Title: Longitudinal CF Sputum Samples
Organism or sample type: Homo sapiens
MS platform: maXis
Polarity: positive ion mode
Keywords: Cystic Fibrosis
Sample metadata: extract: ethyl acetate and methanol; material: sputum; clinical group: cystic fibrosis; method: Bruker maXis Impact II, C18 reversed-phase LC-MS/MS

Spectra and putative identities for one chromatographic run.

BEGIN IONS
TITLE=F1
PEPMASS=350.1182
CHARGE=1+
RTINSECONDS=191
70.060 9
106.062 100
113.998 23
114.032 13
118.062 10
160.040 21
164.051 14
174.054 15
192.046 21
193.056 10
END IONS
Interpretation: [M+H]+, C16H19N3O4S, CC1(C)SC2C(N=C(O)C(N)c3ccccc3)C(=O)N2C1C(=O)O, Ampicillin [level 2]. Belongs to Organoheterocyclic compounds > Lactams.
Assigned peaks: m/z 174.054 C10H8NO2+ (C6H12N2O2S lost) | m/z 160.040 C9H6NO2+ (C7H14N2O2S lost) | m/z 118.062 C3H8N3O2+

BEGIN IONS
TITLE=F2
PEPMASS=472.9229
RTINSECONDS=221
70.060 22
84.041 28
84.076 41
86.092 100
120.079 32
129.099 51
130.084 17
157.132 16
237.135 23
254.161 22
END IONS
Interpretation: Unassigned.

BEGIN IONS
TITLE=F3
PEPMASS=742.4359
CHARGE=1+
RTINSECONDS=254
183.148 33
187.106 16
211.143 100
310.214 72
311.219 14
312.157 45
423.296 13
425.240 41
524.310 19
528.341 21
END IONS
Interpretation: C34H60N7O11+; most likely C34H59N7O11 as [M+H]+. No structure assigned. (p = 0.95).
Assigned peaks: m/z 310.214 C16H28N3O3+ | m/z 211.143 C9H17N5O+•

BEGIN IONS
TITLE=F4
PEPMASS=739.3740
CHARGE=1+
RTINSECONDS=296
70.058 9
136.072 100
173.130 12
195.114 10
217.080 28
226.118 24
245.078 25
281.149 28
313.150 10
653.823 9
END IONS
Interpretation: C40H48FN8O5+ fits the precursor and fragments; [M+H]+ of C40H47FN8O5. Structure not assigned.
Assigned peaks: m/z 173.130 C8H17N2O2+ | m/z 136.072 C3H10N3O3+

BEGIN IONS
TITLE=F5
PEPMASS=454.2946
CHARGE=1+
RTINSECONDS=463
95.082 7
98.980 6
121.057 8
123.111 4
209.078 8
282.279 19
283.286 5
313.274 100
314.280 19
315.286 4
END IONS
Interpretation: Lipid: LPE 16:0 (C21H44NO7P, [M+H]+).
Assigned peaks: m/z 313.274 C19H37O3+ (C2H8NO4P lost) | m/z 282.279 C18H36NO+ (C3H9O6P lost)
